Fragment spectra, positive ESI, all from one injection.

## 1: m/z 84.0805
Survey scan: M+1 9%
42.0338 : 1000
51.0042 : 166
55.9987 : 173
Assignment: Composition C5H10N+; not identified further. (p = 1.00). Eluted at 2.7 min. CE 50.
Peak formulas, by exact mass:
m/z 42.0338 C2H4N+
Ranked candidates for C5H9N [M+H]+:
Pentanenitrile, CCCCC#N (0.14)
something else (0.86)

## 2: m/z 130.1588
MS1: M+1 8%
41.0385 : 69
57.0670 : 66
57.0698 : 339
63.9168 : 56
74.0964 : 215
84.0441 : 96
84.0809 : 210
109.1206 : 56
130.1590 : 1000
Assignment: Composition C8H20N+; not identified further. Likely class: Organonitrogen compounds. (p = 1.00). Eluted at 2.7 min. CE 50.
Peak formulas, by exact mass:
m/z 41.0385 C3H5+
m/z 57.0698 C4H9+
m/z 74.0964 C4H12N+
m/z 130.1590 C8H20N+ precursor

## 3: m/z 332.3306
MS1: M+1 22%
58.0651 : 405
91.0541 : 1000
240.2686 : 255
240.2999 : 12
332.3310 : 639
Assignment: [M]+ of C23H42N: Benzyl-dimethyl-tetradecylammonium, CCCCCCCCCCCCCC[N+](C)(C)Cc1ccccc1, or an isomer much like it. Likely class: Benzene and substituted derivatives. (p = 0.97). Eluted at 2.7 min. CE 50.
Peak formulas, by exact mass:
m/z 58.0651 C3H8N+
m/z 91.0541 C7H7+
m/z 240.2686 C16H34N+
m/z 332.3310 C23H42N+ precursor
Ranked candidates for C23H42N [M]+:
Benzyl-dimethyl-tetradecylammonium, CCCCCCCCCCCCCC[N+](C)(C)Cc1ccccc1 (0.97)
something else (0.03)

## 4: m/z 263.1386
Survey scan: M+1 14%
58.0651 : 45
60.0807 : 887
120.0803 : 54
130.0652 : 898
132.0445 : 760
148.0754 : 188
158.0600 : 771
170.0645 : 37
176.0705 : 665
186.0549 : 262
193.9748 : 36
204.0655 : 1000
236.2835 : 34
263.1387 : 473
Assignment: Composition C14H19N2O3+; not identified further. (p = 1.00). Eluted at 2.7 min. CE 50.
Peak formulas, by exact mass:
m/z 58.0651 C3H8N+
m/z 60.0807 C3H10N+
m/z 120.0803 C8H10N+
m/z 130.0652 C9H8N+
m/z 132.0445 C8H6NO+
m/z 148.0754 C9H10NO+
m/z 158.0600 C10H8NO+
m/z 176.0705 C10H10NO2+
m/z 186.0549 C11H8NO2+
m/z 204.0655 C11H10NO3+
m/z 263.1387 C14H19N2O3+ precursor

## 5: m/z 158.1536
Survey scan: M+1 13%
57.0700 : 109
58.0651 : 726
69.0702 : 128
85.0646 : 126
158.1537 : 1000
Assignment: Likely formula C9H19NO ([M+H]+, ion C9H20NO+). Likely class: Piperidines. (p = 0.91). Eluted at 2.7 min. CE 50.
Peak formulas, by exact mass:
m/z 57.0700 C4H9+
m/z 58.0651 C3H8N+
m/z 69.0702 C5H9+
m/z 85.0646 C5H9O+
m/z 158.1537 C9H20NO+ precursor
Ranked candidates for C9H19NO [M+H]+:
2,2,6,6-Tetramethyl-4-piperidinol, CC1(C)CC(O)CC(C)(C)N1 (0.49)
1,2,2,6-tetramethylpiperidin-4-ol, CC1CC(O)CC(C)(C)N1C (in silico) (0.03)
something else (0.48)

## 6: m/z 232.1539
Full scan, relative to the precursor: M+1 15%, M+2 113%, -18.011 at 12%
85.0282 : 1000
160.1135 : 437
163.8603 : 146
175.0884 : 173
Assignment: Composition C11H22NO4+; not identified further. (p = 0.99). Eluted at 2.7 min. CE 50.
Peak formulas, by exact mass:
m/z 85.0282 C4H5O2+

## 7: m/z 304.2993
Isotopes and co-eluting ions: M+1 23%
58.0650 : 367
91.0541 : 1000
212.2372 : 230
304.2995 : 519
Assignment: [M]+ of C21H38N: Benzododecinium, CCCCCCCCCCCC[N+](C)(C)Cc1ccccc1, or an isomer much like it. Likely class: Benzene and substituted derivatives. (p = 0.97). Eluted at 2.7 min. CE 50.
Peak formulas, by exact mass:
m/z 58.0650 C3H8N+
m/z 91.0541 C7H7+
m/z 212.2372 C14H30N+
m/z 304.2995 C21H38N+ precursor
Ranked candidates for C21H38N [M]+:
Benzododecinium, CCCCCCCCCCCC[N+](C)(C)Cc1ccccc1 (0.97)
something else (0.03)

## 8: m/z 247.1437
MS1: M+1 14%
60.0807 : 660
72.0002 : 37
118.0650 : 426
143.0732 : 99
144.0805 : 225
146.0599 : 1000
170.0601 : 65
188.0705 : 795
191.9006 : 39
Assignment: Neutral formula C14H18N2O2 ([M+H]+); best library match Hypaphorine, SMILES C(Cc1c[nH]c2ccccc12)(C(=O)[O-])[N+](C)(C)C. Class: Organic acids and derivatives > Carboxylic acids and derivatives. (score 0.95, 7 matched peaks). Eluted at 2.7 min. CE 50.
Peak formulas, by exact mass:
m/z 60.0807 C3H10N+ protonated trimethylamine
m/z 118.0650 C8H8N+ (piece *c1c[nH]c2ccccc12)
m/z 144.0805 C10H10N+
m/z 146.0599 C9H8NO+
m/z 170.0601 C11H8NO+
m/z 188.0705 C11H10NO2+

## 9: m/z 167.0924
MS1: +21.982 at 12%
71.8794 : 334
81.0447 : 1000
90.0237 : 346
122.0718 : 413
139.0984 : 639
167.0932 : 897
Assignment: Likely formula C7H10N4O ([M+H]+, ion C7H11N4O+). (p = 0.92). Eluted at 2.7 min. CE 50.
Peak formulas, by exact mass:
m/z 81.0447 C4H5N2+
m/z 122.0718 C6H8N3+
m/z 139.0984 C6H11N4+
m/z 167.0932 C7H11N4O+ precursor
Ranked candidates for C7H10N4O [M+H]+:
4-amino-5-formamidomethyl-2-methylpyrimidine, Cc1ncc(CNC=O)c(N)n1 (0.41)
Cc1cnc(CNC=O)nc1N (in silico) (0.08)
3,6-dimethyl-2,4,6,7-tetrahydropyrazolo[3,4-b]pyrazin-5-one, Cc1[nH]nc2c1NC(=O)C(C)N2 (0.05)
something else (0.46)

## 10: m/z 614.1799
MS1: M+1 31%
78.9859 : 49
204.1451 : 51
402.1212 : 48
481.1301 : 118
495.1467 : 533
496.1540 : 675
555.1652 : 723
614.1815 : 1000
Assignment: Unknown. Eluted at 2.8 min. CE 50.

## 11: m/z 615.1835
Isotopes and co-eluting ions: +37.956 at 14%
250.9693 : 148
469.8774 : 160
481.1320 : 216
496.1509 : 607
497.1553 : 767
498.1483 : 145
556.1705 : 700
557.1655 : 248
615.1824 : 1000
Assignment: Unassigned. Eluted at 2.8 min. CE 50.

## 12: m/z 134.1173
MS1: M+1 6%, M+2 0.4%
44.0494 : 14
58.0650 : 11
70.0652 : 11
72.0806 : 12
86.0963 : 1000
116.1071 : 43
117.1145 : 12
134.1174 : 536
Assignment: Composition C6H16NO2+; not identified further. Likely class: Organonitrogen compounds. (p = 1.00). Eluted at 2.8 min. CE 50.
Peak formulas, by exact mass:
m/z 86.0963 C5H12N+
m/z 116.1071 C6H14NO+
m/z 134.1174 C6H16NO2+ precursor

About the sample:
Sample origin: Homo sapiens (uninfected)
Instrument: Thermo Orbitrap Exploris 240
Material: red blood cells
Time: 12 h
Health: uninfected
Treatment: vehicle (DMSO)
Run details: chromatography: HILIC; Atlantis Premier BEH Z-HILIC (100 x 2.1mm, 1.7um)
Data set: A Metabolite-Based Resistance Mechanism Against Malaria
